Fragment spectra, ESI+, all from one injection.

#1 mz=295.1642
83.052 <3>
91.056 <4>
94.065 <4> (C6H8N+)
95.060 <7> (C5H7N2+)
96.045 <4> (C5H6NO+)
97.075 <9>
101.060 <7> (C5H9O2+)
103.037 <4>
112.085 <3>
119.050 <4> (C8H7O+)
121.075 <4> (C7H9N2+)
122.061 <4>
133.075 <37> (C8H9N2+)
134.078 <4>
136.074 <25> (C8H10NO+)
165.056 <4>
166.087 <3>
177.102 <11> (C10H13N2O+)
195.112 <95> (C10H15N2O2+)
196.115 <10>
197.127 <15> (C10H17N2O2+ (loss of C5H6O2))
210.136 <4>
235.146 <3>
236.092 <3>
249.160 <5> (C14H21N2O2+ (loss of CH2O2))
279.168 <3>
293.149 <3>
295.165 <100> (C15H23N2O4+ (precursor))
Composition C15H23N2O4+; not identified further. Estimated probability 0.99. RT 1.9 min.

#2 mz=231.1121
115.053 <4> (C9H7+)
118.065 <8> (C8H8N+)
120.078 <4>
128.049 <4> (C9H6N+)
130.064 <27> (C9H8N+)
131.067 <5>
141.068 <4>
142.064 <7> (C10H8N+ (loss of C3H7NO2))
143.072 <68> (C10H9N+•)
144.077 <10>
145.079 <3>
146.059 <10> (C9H8NO+ (loss of C4H7NO))
154.065 <23> (C11H8N+ (loss of C2H7NO2))
155.067 <5>
156.080 <20> (C11H10N+ (loss of C2H5NO2))
157.087 <21>
158.095 <100> (C11H12N+ (loss of C2H3NO2))
159.099 <28>
163.040 <3>
167.072 <14> (C12H9N+•)
168.081 <53> (C12H10N+ (loss of CH5NO2))
169.085 <4>
170.057 <3>
170.094 <4>
185.101 <3>
188.071 <4>
196.073 <3>
214.086 <6>
C13H14N2O2, [M+H]+: Tetrahydroharman-3-carboxylic acid or an isomer (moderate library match). CC1NC(C(=O)O)Cc2c1[nH]c1ccccc21. RT 2.1 min.

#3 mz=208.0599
89.038 <3>
106.064 <2>
107.049 <3>
116.048 <14> (C8H6N+ (loss of C2H4O4))
117.055 <3>
118.063 <2>
120.044 <4>
133.053 <2>
134.059 <10> (C8H8NO+ (loss of C2H2O3))
144.044 <100> (C9H6NO+ (loss of CH2O2 + H2O))
145.047 <8>
148.038 <23> (C8H6NO2+ (loss of C2H4O2))
149.042 <2>
162.055 <95> (C9H8NO2+ (loss of CH2O2))
163.057 <11>
Likely formula C10H9NO4 ([M+H]+, ion C10H10NO4+). Estimated probability 0.98. RT 0.6 min.
Ranked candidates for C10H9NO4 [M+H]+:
  2-(7-hydroxy-2-oxo-1,3-dihydroindol-3-yl)acetic acid, O=C(O)CC1C(=O)Nc2c(O)cccc21 0.14
  2-(6-hydroxy-2-oxo-1,3-dihydroindol-3-yl)acetic acid, O=C(O)CC1C(=O)Nc2cc(O)ccc21 0.05
  2-(5-hydroxy-2-oxo-1,3-dihydroindol-3-yl)acetic acid, O=C(O)CC1C(=O)Nc2ccc(O)cc21 (in silico) 0.03
  something else 0.78

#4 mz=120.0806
75.109 <12>
77.039 <29> (C6H5+ (loss of C2H5N))
77.058 <5>
78.047 <12> (C6H6+•)
91.054 <37> (C7H7+ (loss of CH3N))
93.066 <7>
102.047 <34> (C8H6+•)
103.054 <100> (C8H7+ (loss of NH3))
103.099 <4>
104.056 <25>
107.070 <19>
117.054 <11>
118.065 <12>
120.078 <19>
Composition C8H10N+; not identified further. Possibly formed in the source. Estimated probability 0.97. RT 0.4 min.

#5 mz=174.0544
74.053 <19>
91.059 <14>
95.005 <8>
95.065 <13>
98.975 <11>
101.033 <9>
102.045 <16>
104.049 <18> (C7H6N+ (loss of C3H2O2))
111.060 <8>
112.994 <8>
116.976 <9>
117.057 <12> (C8H7N+•)
118.065 <29> (C8H8N+ (loss of C2O2))
119.050 <12>
120.045 <9> (C7H6NO+ (loss of C3H2O))
123.014 <11>
128.050 <100> (C9H6N+ (loss of CH2O2))
129.052 <10>
130.042 <9>
130.064 <7> (C9H8N+ (loss of CO2))
131.046 <9>
132.044 <31> (C8H6NO+ (loss of C2H2O))
143.029 <8>
145.057 <14>
146.058 <36>
146.098 <10>
151.976 <7>
152.067 <9>
Likely formula C10H7NO2 ([M+H]+, ion C10H8NO2+). Estimated probability 0.91. RT 2.3 min.
Ranked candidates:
  1-Nitroso-2-naphthol, O=Nc1c(O)ccc2ccccc12 as [M+H]+ 0.08
  (2-oxo-2,3-dihydro-1H-indol-3-yl)acetic acid, O=C(O)CC1C(O)=Nc2ccccc21 as [M+H-H2O]+ 0.08
  something else 0.84

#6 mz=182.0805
91.054 <100> (C7H7+ (loss of C2H5NO3))
94.032 <20>
94.064 <19> (C6H8N+ (loss of C3H4O3))
95.049 <38> (C6H7O+ (loss of C3H5NO2))
96.050 <21>
97.967 <19>
107.048 <38> (C7H7O+ (loss of C2H5NO2))
108.043 <22> (C6H6NO+ (loss of C3H6O2))
110.059 <18> (C6H8NO+ (loss of C3H4O2))
118.064 <23> (C8H8N+ (loss of CH2O2 + H2O))
119.049 <57> (C8H7O+ (loss of CH5NO2))
119.077 <13>
121.074 <15>
122.060 <17> (C7H8NO+ (loss of C2H4O2))
123.043 <28> (C7H7O2+ (loss of C2H5NO))
123.067 <33> (C7H9NO+•)
123.091 <22>
124.041 <14>
134.060 <23> (C8H8NO+ (loss of CH4O2))
134.095 <22>
135.090 <16>
136.074 <84>
137.079 <14>
137.109 <13>
139.063 <13> (C7H9NO2+•)
166.044 <17>
180.100 <51>
182.080 <14> (C9H12NO3+ (precursor))
Composition C9H12NO3+; not identified further. Estimated probability 1.00. RT 0.4 min.
Ranked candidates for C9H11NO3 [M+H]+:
  Tyrosine, NC(Cc1ccc(O)cc1)C(=O)O 0.14
  o-Tyrosine, NC(Cc1ccccc1O)C(=O)O 0.05
  3-Hydroxyphenylalanine, NC(Cc1cccc(O)c1)C(=O)O 0.04
  something else 0.77

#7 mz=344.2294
87.043 <5> (C4H7O2+)
89.060 <99> (C4H9O2+ from *CCOCCO)
90.064 <6>
91.064 <2>
93.072 <4>
116.070 <4>
123.044 <3>
133.086 <100> (C6H13O3+ from *CCOCCOCCO)
134.089 <4>
136.119 <4>
160.073 <3>
161.066 <2>
163.038 <4>
164.104 <3>
166.055 <3>
177.112 <22> (C8H17O4+ from *CCOCCOCCOCCO)
178.118 <6>
183.076 <4>
195.122 <6> (C8H19O5+ from *OCCOCCOCCOCCO)
220.167 <3>
221.137 <5>
221.171 <5>
222.139 <2>
239.149 <7> (C10H23O6+ from *OCCOCCOCCOCCOCCO)
283.175 <5> (C12H27O7+ from *OCCOCCOCCOCCOCCOCCO)
284.176 <3>
327.199 <27>
342.175 <3>
heptaethylene glycol, OCCOCCOCCOCCOCCOCCOCCO; C14H30O8, [M+NH4]+. No standard was run. Estimated probability 0.93. RT 2.6 min.
Ranked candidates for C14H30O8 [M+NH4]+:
  heptaethylene glycol, OCCOCCOCCOCCOCCOCCOCCO 0.93
  something else 0.07

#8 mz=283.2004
86.060 <3>
93.070 <2>
95.086 <25> (C7H11+)
96.081 <12> (C6H10N+)
98.060 <100> (C5H8NO+)
99.063 <6>
122.064 <2>
124.075 <75> (C7H10NO+)
125.078 <7>
134.062 <2>
134.096 <2>
180.137 <21> (C11H18NO+)
181.140 <2>
265.191 <4>
Likely formula C15H26N2O3 ([M+H]+, ion C15H27N2O3+). Estimated probability 0.74. RT 2.8 min.

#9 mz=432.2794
84.081 <6> (C5H10N+)
89.060 <48> (C4H9O2+)
101.062 <7>
110.070 <6>
115.075 <67> (C6H11O2+)
116.076 <8>
120.079 <20>
129.100 <11>
131.068 <6>
133.085 <100> (C6H13O3+)
134.088 <10>
143.117 <8>
144.079 <8> (C10H10N+)
177.112 <31> (C8H17O4+)
195.119 <6>
197.127 <8>
201.123 <12>
205.091 <6>
221.136 <9>
225.119 <6>
247.145 <6>
283.173 <10> (C12H27O7+)
327.198 <14>
335.163 <6>
371.226 <27> (C16H35O9+ (loss of C2H7NO))
372.224 <7>
415.245 <11>
430.191 <8>
Composition C18H42NO10+; not identified further. Estimated probability 0.98. RT 2.9 min.

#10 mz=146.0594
77.039 <9> (C6H5+ (loss of C3H3NO))
88.950 <7>
90.048 <10>
91.055 <8>
101.040 <22>
101.115 <4>
102.041 <7>
104.051 <6>
115.057 <7>
117.058 <24>
118.062 <7>
119.069 <7>
127.042 <8>
127.972 <5>
128.048 <100> (C9H6N+ (loss of H2O))
128.997 <6>
129.046 <27>
130.045 <10>
131.039 <4>
132.045 <7>
135.008 <8>
146.059 <8> (C9H8NO+ (precursor))
Composition C9H8NO+; not identified further. Possibly formed in the source. Estimated probability 0.96. RT 2.3 min.

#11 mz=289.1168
101.058 <11>
120.082 <11>
129.101 <16>
130.064 <10> (C9H8N+)
131.073 <10> (C9H9N+•)
136.075 <12> (C8H10NO+)
143.080 <11>
144.081 <16> (C10H10N+)
146.061 <14>
156.078 <28>
158.098 <17>
167.070 <22> (C9H11O3+)
168.080 <31> (C12H10N+)
170.096 <100> (C12H12N+)
171.101 <35>
180.080 <29> (C13H10N+)
181.082 <12>
182.096 <10> (C13H12N+)
183.095 <11>
188.070 <11> (C11H10NO2+)
196.072 <10> (C10H12O4+•)
198.090 <14> (C13H12NO+ (loss of C2H5NO3))
210.091 <15> (C14H12NO+ (loss of CH5NO3))
216.101 <24> (C13H14NO2+ (loss of C2H3NO2))
218.115 <12>
226.086 <13> (C14H12NO2+ (loss of CH5NO2))
235.064 <10>
272.092 <12> (C15H14NO4+ (loss of NH3))
Likely formula C15H16N2O4 ([M+H]+, ion C15H17N2O4+). Estimated probability 0.90. RT 2.3 min.
Ranked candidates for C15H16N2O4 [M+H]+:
  O=C(O)CCC1NC(C(=O)O)Cc2c1[nH]c1ccccc21 0.49
  O=C(O)CCC1(C(=O)O)NCCc2c1[nH]c1ccccc21 0.09
  something else 0.42

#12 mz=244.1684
91.054 <3>
107.049 <6> (C7H7O+)
119.085 <11> (C9H11+)
120.088 <4>
121.064 <3>
128.060 <3>
131.048 <3>
131.085 <3>
133.064 <34> (C9H9O+)
133.100 <4> (C10H13+)
134.067 <3>
137.095 <7> (C9H13O+)
145.065 <23> (C10H9O+ (loss of C6H13N))
146.069 <3>
147.080 <4>
157.064 <76> (C11H9O+ (loss of C5H13N))
158.067 <10>
159.079 <15>
171.079 <3>
171.117 <4>
185.094 <6> (C13H13O+ (loss of C3H9N))
199.111 <100> (C14H15O+ (loss of C2H7N))
200.113 <15>
201.126 <49> (C14H17O+ (loss of C2H5N))
202.130 <6>
215.142 <3>
227.143 <7>
244.168 <55> (C16H22NO+ (precursor))
Composition C16H22NO+; not identified further. Estimated probability 1.00. RT 3.0 min.

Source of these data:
Source: Homo sapiens
MS platform: maXis (Bruker Daltonics maXis series)
Preparation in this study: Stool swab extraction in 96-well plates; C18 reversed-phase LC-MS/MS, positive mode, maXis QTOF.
Material: human stool
Dose: dilution factor 2
Title: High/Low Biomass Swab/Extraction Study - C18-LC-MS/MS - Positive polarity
Tags: HighBiomass, LowBiomass
Accession: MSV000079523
